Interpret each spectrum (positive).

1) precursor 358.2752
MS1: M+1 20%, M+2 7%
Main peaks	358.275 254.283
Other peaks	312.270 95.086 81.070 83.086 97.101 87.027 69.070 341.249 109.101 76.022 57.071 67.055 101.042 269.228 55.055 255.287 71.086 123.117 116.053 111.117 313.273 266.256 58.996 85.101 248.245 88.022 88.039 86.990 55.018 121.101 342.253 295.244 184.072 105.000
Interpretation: C20H40NO2S+; most likely C20H39NO2S as [M+H]+. No structure assigned. Class: Carboxylic acids and derivatives. (p = 0.92). RT = 13.4 min Collision energy 30.
Fragment ions: m/z 55.018 C3H3O+; m/z 55.055 C4H7+; m/z 57.071 C4H9+; m/z 58.996 C2H3S+; m/z 67.055 C5H7+; m/z 69.070 C5H9+; m/z 71.086 C5H11+; m/z 76.022 C2H6NS+; m/z 81.070 C6H9+; m/z 83.086 C6H11+; m/z 85.101 C6H13+; m/z 86.990 C3H3OS+; m/z 87.027 C4H7S+; m/z 88.022 C3H6NS+; m/z 88.039 C3H6NO2+; m/z 95.086 C7H11+; m/z 97.101 C7H13+; m/z 101.042 C5H9S+; m/z 105.000 C3H5O2S+; m/z 109.101 C8H13+; m/z 111.117 C8H15+; m/z 116.053 C5H10NS+; m/z 121.101 C9H13+; m/z 123.117 C9H15+; m/z 254.283 C17H36N+; m/z 295.244 C19H35S+; m/z 312.270 C19H38NS+; m/z 341.249 C20H37O2S+; m/z 358.275 precursor
Chance of each structure for C20H39NO2S [M+H]+: CCCCCCCCCCCCCCCCC1NC(C(=O)O)CS1 (in silico), p=0.23; none of these, p=0.77

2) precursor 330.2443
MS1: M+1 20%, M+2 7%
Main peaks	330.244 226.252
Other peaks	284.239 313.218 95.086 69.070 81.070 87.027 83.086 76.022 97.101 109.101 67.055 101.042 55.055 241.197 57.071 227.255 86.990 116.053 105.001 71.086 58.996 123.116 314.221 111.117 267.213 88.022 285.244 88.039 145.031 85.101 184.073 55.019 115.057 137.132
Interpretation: C18H36NO2S+; most likely C18H35NO2S as [M+H]+. No structure assigned. Class: Carboxylic acids and derivatives. (p = 0.97). RT = 13.4 min Collision energy 30.
Fragment ions: m/z 55.019 C3H3O+; m/z 55.055 C4H7+; m/z 57.071 C4H9+; m/z 58.996 C2H3S+; m/z 67.055 C5H7+; m/z 69.070 C5H9+; m/z 71.086 C5H11+; m/z 76.022 C2H6NS+; m/z 81.070 C6H9+; m/z 83.086 C6H11+; m/z 85.101 C6H13+; m/z 86.990 C3H3OS+; m/z 87.027 C4H7S+; m/z 88.022 C3H6NS+; m/z 88.039 C3H6NO2+; m/z 95.086 C7H11+; m/z 97.101 C7H13+; m/z 101.042 C5H9S+; m/z 105.001 C3H5O2S+; m/z 109.101 C8H13+; m/z 111.117 C8H15+; m/z 115.057 C6H11S+; m/z 116.053 C5H10NS+; m/z 123.116 C9H15+; m/z 137.132 C10H17+; m/z 145.031 C6H9O2S+; m/z 226.252 C15H32N+; m/z 241.197 C15H29S+; m/z 267.213 C17H31S+; m/z 330.244 precursor
Chance of each structure for C18H35NO2S [M+H]+: CCCCCCCCCCCCCCC1NC(C(=O)O)CS1 (in silico), p=0.21; none of these, p=0.79

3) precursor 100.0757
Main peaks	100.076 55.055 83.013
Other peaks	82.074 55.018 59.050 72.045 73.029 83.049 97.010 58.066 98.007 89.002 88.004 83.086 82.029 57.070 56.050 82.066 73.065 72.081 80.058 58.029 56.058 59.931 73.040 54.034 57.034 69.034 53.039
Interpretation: The ion is C5H10NO+. (p = 0.90). RT = 14.8 min Collision energy 30.
Fragment ions: m/z 54.034 C3H4N+; m/z 55.018 C3H3O+; m/z 55.055 C4H7+; m/z 56.050 C3H6N+; m/z 57.070 C4H9+; m/z 58.029 C2H4NO+; m/z 58.066 C3H8N+; m/z 59.050 C3H7O+; m/z 72.045 C3H6NO+; m/z 72.081 C4H10N+; m/z 73.065 C4H9O+; m/z 83.049 C5H7O+; m/z 100.076 precursor

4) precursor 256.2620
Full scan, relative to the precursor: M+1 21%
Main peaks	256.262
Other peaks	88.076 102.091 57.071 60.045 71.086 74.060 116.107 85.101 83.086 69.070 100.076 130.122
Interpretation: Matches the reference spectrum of Palmitamide. Formula C16H33NO, ion [M+H]+, structure CCCCCCCCCCCCCCCC(N)=O. Shorthand FA 16:0 amide. Branching and double-bond position are not determined by this spectrum. Class: Lipids and lipid-like molecules > Fatty Acyls. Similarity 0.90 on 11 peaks. RT = 13.4 min Collision energy 30.
Fragment ions: m/z 57.071 C4H9+; m/z 69.070 C5H9+; m/z 71.086 C5H11+; m/z 74.060 C3H8NO+; m/z 83.086 C6H11+; m/z 85.101 C6H13+; m/z 88.076 C4H10NO+; m/z 100.076 C5H10NO+; m/z 102.091 C5H12NO+; m/z 116.107 C6H14NO+; m/z 130.122 C7H16NO+; m/z 256.262 precursor

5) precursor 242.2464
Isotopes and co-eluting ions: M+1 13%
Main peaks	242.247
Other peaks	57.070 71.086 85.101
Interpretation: The ion is C15H32NO+. (p = 1.00). RT = 13.3 min Collision energy 30.
Fragment ions: m/z 57.070 C4H9+; m/z 71.086 C5H11+; m/z 85.101 C6H13+; m/z 242.247 precursor

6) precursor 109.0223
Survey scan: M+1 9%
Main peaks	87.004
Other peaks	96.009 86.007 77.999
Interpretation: Unknown. RT = 13.8 min Collision energy 30.

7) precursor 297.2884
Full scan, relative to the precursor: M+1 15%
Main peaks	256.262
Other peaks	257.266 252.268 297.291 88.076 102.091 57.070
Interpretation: Ion formula probably C18H37N2O+. (p = 0.86). RT = 13.4 min Collision energy 30.
Fragment ions: m/z 252.268 C17H34N+; m/z 256.262 C16H34NO+; m/z 297.291 precursor

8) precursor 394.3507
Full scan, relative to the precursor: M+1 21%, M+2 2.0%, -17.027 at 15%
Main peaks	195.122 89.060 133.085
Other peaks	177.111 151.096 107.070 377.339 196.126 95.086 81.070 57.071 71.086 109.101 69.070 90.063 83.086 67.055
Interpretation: C21H48NO5+; most likely C21H44O5 as [M+NH4]+. No structure assigned. Class: Organooxygen compounds. (p = 0.98). RT = 13.4 min Collision energy 30.
Fragment ions: m/z 57.071 C4H9+; m/z 81.070 C6H9+; m/z 95.086 C7H11+; m/z 107.070 C4H11O3+; m/z 151.096 C6H15O4+; m/z 195.122 C8H19O5+
Chance of each structure for C21H44O5 [M+NH4]+: 2-[2-[2-(2-tridecoxyethoxy)ethoxy]ethoxy]ethanol, CCCCCCCCCCCCCOCCOCCOCCOCCO, p=0.13; 2-[2-[2-(2-tridecan-7-yloxyethoxy)ethoxy]ethoxy]ethanol, CCCCCCC(CCCCCC)OCCOCCOCCOCCO, p=0.06; CCCCCCCCCCCC(C)OCCOCCOCCOCCO (in silico), p=0.04; none of these, p=0.77

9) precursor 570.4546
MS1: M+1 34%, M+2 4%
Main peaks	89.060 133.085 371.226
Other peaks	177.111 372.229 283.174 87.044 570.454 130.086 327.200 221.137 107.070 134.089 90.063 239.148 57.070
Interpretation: C29H64NO9+; most likely C29H60O9 as [M+NH4]+. No structure assigned. Class: Organooxygen compounds. (p = 0.96). RT = 13.4 min Collision energy 30.
Fragment ions: m/z 89.060 C4H9O2+; m/z 133.085 C6H13O3+; m/z 177.111 C8H17O4+; m/z 371.226 C16H35O9+; m/z 570.454 precursor
Chance of each structure for C29H60O9 [M+NH4]+: CCCCCCCCCCCC(C)OCCOCCOCCOCCOCCOCCOCCOCCO, p=0.26; CCCCCCCCCCCCCOCCOCCOCCOCCOCCOCCOCCOCCO, p=0.14; CCCCCCCCCCC(CC)OCCOCCOCCOCCOCCOCCOCCOCCO (in silico), p=0.04; CCCCCCC(CCCCCC)OCCOCCOCCOCCOCCOCCOCCOCCO (in silico), p=0.03; none of these, p=0.53

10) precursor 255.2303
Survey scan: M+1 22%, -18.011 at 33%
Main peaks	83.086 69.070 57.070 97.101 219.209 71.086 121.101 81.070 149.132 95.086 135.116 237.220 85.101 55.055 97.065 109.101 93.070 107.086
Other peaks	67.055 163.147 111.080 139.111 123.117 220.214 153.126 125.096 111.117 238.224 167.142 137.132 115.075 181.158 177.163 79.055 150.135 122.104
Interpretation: The ion is C16H31O2+. Class: Fatty Acyls. (p = 1.00). RT = 13.2 min Collision energy 30.
Fragment ions: m/z 55.055 C4H7+; m/z 57.070 C4H9+; m/z 67.055 C5H7+; m/z 69.070 C5H9+; m/z 71.086 C5H11+; m/z 79.055 C6H7+; m/z 81.070 C6H9+; m/z 83.086 C6H11+; m/z 85.101 C6H13+; m/z 93.070 C7H9+; m/z 95.086 C7H11+; m/z 97.065 C6H9O+; m/z 97.101 C7H13+; m/z 107.086 C8H11+; m/z 109.101 C8H13+; m/z 111.080 C7H11O+; m/z 111.117 C8H15+; m/z 115.075 C6H11O2+; m/z 121.101 C9H13+; m/z 123.117 C9H15+; m/z 125.096 C8H13O+; m/z 135.116 C10H15+; m/z 137.132 C10H17+; m/z 139.111 C9H15O+; m/z 153.126 C10H17O+; m/z 167.142 C11H19O+; m/z 177.163 C13H21+; m/z 181.158 C12H21O+; m/z 237.220 C16H29O+

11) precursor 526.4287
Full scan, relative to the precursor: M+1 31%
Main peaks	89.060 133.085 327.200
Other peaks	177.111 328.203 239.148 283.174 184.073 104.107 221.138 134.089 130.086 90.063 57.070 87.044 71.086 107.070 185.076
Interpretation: C27H60NO8+; most likely C27H56O8 as [M+NH4]+. No structure assigned. Class: Organooxygen compounds. (p = 0.98). RT = 13.4 min Collision energy 30.
Fragment ions: m/z 239.148 C10H23O6+; m/z 327.200 C14H31O8+
Chance of each structure for C27H56O8 [M+NH4]+: CCCCCCCCCCCCCOCCOCCOCCOCCOCCOCCOCCO, p=0.19; CCCCCCCCCCCC(C)OCCOCCOCCOCCOCCOCCOCCO (in silico), p=0.10; none of these, p=0.71

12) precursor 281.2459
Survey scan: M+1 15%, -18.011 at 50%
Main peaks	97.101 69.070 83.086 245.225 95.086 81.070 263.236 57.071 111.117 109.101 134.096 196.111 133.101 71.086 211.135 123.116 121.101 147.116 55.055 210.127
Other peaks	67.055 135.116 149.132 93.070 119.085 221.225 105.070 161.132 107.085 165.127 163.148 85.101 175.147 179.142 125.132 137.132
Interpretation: The ion is C18H33O2+. Class: Fatty Acyls. (p = 1.00). RT = 13.4 min Collision energy 30.
Fragment ions: m/z 55.055 C4H7+; m/z 57.071 C4H9+; m/z 67.055 C5H7+; m/z 69.070 C5H9+; m/z 71.086 C5H11+; m/z 81.070 C6H9+; m/z 83.086 C6H11+; m/z 85.101 C6H13+; m/z 93.070 C7H9+; m/z 95.086 C7H11+; m/z 97.101 C7H13+; m/z 105.070 C8H9+; m/z 107.085 C8H11+; m/z 109.101 C8H13+; m/z 111.117 C8H15+; m/z 119.085 C9H11+; m/z 121.101 C9H13+; m/z 123.116 C9H15+; m/z 125.132 C9H17+; m/z 133.101 C10H13+; m/z 135.116 C10H15+; m/z 137.132 C10H17+; m/z 147.116 C11H15+; m/z 149.132 C11H17+; m/z 163.148 C12H19+; m/z 165.127 C11H17O+; m/z 179.142 C12H19O+; m/z 245.225 C18H29+; m/z 263.236 C18H31O+

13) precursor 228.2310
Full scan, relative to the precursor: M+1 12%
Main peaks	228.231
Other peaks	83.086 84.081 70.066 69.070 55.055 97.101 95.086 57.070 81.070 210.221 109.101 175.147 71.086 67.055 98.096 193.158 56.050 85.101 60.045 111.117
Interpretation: C14H30NO+; most likely C14H29NO as [M+H]+. No structure assigned. (p = 0.86). RT = 13.4 min Collision energy 30.
Fragment ions: m/z 55.055 C4H7+; m/z 56.050 C3H6N+; m/z 57.070 C4H9+; m/z 60.045 C2H6NO+; m/z 67.055 C5H7+; m/z 69.070 C5H9+; m/z 70.066 C4H8N+; m/z 71.086 C5H11+; m/z 81.070 C6H9+; m/z 83.086 C6H11+; m/z 84.081 C5H10N+; m/z 85.101 C6H13+; m/z 95.086 C7H11+; m/z 97.101 C7H13+; m/z 98.096 C6H12N+; m/z 109.101 C8H13+; m/z 111.117 C8H15+; m/z 210.221 C14H28N+; m/z 228.231 precursor

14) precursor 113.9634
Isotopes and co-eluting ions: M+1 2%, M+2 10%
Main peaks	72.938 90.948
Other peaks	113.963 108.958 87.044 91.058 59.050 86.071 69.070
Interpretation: Unknown. RT = 14.2 min Collision energy 30.

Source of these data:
Organism or sample type: Homo sapiens
Run details: strain: RKO; material: colorectal cancer cells; time: 72 h pyruvate deprivation; genotype: SIRT3 knockdown (shSIRT3); treatment: nicotinamide 10 mM for 6 h, then pyruvate deprivation; method: positive mode, HSS T3 reversed phase
Dataset: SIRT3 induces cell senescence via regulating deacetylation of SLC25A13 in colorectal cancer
